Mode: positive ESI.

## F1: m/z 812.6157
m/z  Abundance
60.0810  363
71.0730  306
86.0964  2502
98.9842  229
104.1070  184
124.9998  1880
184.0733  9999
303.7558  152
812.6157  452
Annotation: PC 38:3, C46H86NO8P, [M+H]+; phosphatidylcholine by its class-specific fragments. Elutes at 12.8 min. CE 40.
Peak formulas, by exact mass: 812.6157 C46H87NO8P+ precursor; 86.0964 C5H12N+

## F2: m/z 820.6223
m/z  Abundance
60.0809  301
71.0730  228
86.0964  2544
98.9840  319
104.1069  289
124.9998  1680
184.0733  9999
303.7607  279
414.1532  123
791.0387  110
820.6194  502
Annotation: ether phosphatidylcholine; PC O-40:6; C48H86NO7P; [M+H]+. Elutes at 12.8 min. CE 40.
Peak formulas, by exact mass: 820.6194 C48H87NO7P+ precursor; 86.0964 C5H12N+

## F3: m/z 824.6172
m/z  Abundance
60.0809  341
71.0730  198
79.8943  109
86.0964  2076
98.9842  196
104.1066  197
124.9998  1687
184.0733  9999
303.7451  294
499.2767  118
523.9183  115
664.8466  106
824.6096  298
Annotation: The ion is C47H87NO8P+. Likely class: Glycerophospholipids. Elutes at 12.8 min. CE 40.
Peak formulas, by exact mass: 824.6096 C47H87NO8P+ precursor; 86.0964 C5H12N+

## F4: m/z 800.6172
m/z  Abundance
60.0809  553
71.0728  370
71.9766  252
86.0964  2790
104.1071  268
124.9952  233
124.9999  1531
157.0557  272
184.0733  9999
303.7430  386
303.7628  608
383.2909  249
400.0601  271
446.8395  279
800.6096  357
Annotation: The ion is C45H87NO8P+. Likely class: Glycerophospholipids. Elutes at 12.8 min. CE 40.
Peak formulas, by exact mass: 800.6096 C45H87NO8P+ precursor; 86.0964 C5H12N+; 60.0809 C3H10N+

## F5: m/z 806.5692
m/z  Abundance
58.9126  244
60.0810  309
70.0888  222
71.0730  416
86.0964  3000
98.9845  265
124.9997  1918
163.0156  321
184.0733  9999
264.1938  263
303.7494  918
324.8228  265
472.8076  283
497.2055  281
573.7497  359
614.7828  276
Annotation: Fragments are those of a phosphatidylcholine. Mass fits PC 38:6, C46H80NO8P, as [M+H]+. Only the total of carbons and double bonds is known. Elutes at 12.8 min. CE 40.
Peak formulas, by exact mass: 86.0964 C5H12N+

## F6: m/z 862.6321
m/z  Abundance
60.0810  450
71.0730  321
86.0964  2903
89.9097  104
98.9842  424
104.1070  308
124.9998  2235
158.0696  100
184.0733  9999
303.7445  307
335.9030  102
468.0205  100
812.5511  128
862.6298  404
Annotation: Fragments are those of a phosphatidylcholine. Mass fits PC 42:6, C50H88NO8P, as [M+H]+. Sum composition; the individual chains are not resolved. Elutes at 12.8 min. CE 40.
Peak formulas, by exact mass: 862.6298 C50H89NO8P+ precursor; 98.9842 H4O4P+; 86.0964 C5H12N+; 60.0810 C3H10N+

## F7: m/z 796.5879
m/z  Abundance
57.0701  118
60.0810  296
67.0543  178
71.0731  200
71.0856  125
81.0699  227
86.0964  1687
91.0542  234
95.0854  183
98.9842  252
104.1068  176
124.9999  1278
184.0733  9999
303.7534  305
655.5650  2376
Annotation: The ion is C45H83NO8P+. Likely class: Glycerophospholipids. Elutes at 12.9 min. CE 40.
Peak formulas, by exact mass: 655.5650 C43H75O4+; 86.0964 C5H12N+

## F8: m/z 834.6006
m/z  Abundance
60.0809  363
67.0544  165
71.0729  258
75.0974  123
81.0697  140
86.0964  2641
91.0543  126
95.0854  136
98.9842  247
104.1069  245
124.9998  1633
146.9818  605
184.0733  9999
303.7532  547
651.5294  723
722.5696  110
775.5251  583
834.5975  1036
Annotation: Lipid PC 40:6 (C48H84NO8P, [M+H]+); chains and positions are not fixed. Elutes at 12.8 min. CE 40.
Peak formulas, by exact mass: 834.5975 C48H85NO8P+ precursor; 775.5251 C45H76O8P+ (loss of C3H9N); 86.0964 C5H12N+

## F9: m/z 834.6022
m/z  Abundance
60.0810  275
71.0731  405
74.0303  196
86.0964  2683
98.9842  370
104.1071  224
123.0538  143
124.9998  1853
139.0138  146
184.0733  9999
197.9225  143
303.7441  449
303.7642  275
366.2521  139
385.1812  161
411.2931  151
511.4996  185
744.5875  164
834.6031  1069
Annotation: [M+H]+ of PC 40:6, C48H84NO8P (rule-based lipid annotation). Sum composition; the individual chains are not resolved. Elutes at 12.9 min. CE 40.
Peak formulas, by exact mass: 834.6031 C48H85NO8P+ precursor; 86.0964 C5H12N+

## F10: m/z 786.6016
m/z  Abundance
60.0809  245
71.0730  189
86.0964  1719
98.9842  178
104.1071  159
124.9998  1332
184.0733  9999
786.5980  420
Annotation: PC 36:2, C44H84NO8P, [M+H]+; phosphatidylcholine by its class-specific fragments. Elutes at 12.9 min. CE 40.
Peak formulas, by exact mass: 786.5980 C44H85NO8P+ precursor; 86.0964 C5H12N+

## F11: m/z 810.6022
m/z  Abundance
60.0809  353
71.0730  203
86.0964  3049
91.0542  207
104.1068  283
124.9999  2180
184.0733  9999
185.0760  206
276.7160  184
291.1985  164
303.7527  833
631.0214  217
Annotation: Level 3: PC 38:4 | C46H84NO8P | [M+H]+. Elutes at 12.8 min. CE 40.
Peak formulas, by exact mass: 86.0964 C5H12N+

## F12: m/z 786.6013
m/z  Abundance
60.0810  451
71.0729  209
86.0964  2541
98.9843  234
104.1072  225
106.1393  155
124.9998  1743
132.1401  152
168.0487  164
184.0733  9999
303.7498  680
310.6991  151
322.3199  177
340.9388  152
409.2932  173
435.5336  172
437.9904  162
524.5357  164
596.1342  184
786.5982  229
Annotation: phosphatidylcholine; PC 36:2; C44H84NO8P; [M+H]+. Elutes at 12.8 min. CE 40.
Peak formulas, by exact mass: 786.5982 C44H85NO8P+ precursor; 86.0964 C5H12N+; 60.0810 C3H10N+

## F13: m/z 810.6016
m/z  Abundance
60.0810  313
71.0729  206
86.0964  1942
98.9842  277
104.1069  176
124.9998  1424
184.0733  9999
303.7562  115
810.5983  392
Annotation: Lipid: PC 38:4 (C46H84NO8P, [M+H]+). Only the total of carbons and double bonds is known. Elutes at 12.9 min. CE 40.
Peak formulas, by exact mass: 810.5983 C46H85NO8P+ precursor; 86.0964 C5H12N+

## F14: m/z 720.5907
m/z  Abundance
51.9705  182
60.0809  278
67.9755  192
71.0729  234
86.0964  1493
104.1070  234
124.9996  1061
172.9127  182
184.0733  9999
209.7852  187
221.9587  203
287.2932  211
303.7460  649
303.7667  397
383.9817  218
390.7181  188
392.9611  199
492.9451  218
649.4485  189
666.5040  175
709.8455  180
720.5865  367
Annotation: Level 3: PC O-32:0 | C40H82NO7P | [M+H]+. Elutes at 12.8 min. CE 40.
Peak formulas, by exact mass: 720.5865 C40H83NO7P+ precursor; 86.0964 C5H12N+

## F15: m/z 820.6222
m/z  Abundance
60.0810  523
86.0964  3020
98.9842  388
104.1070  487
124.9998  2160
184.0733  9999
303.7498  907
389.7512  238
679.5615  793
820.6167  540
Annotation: Lipid: PC O-40:6 (C48H86NO7P, [M+H]+). Sum composition; the individual chains are not resolved. Elutes at 12.9 min. CE 40.
Peak formulas, by exact mass: 820.6167 C48H87NO7P+ precursor; 679.5615 C38H80O7P+; 104.1070 C5H14NO+; 86.0964 C5H12N+; 60.0810 C3H10N+

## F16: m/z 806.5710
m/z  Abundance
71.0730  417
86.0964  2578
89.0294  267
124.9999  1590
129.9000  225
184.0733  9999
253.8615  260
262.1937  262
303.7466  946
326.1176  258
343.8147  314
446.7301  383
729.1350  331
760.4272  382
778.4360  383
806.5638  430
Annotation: Level 3: PC 38:6 | C46H80NO8P | [M+H]+. Sum composition; the individual chains are not resolved. Elutes at 12.8 min. CE 40.
Peak formulas, by exact mass: 806.5638 C46H81NO8P+ precursor; 86.0964 C5H12N+

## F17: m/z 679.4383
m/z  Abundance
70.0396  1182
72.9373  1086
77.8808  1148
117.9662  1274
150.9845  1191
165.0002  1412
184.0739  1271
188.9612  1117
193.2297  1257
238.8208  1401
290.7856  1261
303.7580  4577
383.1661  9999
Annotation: Unassigned. Elutes at 12.8 min. CE 40.

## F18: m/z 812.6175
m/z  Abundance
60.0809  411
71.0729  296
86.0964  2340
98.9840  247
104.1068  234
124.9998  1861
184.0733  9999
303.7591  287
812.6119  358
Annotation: Lipid: PC 38:3 (C46H86NO8P, [M+H]+). Only the total of carbons and double bonds is known. Elutes at 12.9 min. CE 40.
Peak formulas, by exact mass: 812.6119 C46H87NO8P+ precursor; 86.0964 C5H12N+; 60.0809 C3H10N+

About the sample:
Organism or sample type: Homo sapiens
Acquired on: Thermo Q Exactive HF-X Orbitrap
Method: reversed phase C18, positive mode
Treatment: beta-glucan
Material: monocytes (cultured cells)
Run details: sample source: Cultured cells; chromatography: Reversed phase; ACQUITY UPLC BEH C18 (100 x 2.1mm,1.7um)
Study: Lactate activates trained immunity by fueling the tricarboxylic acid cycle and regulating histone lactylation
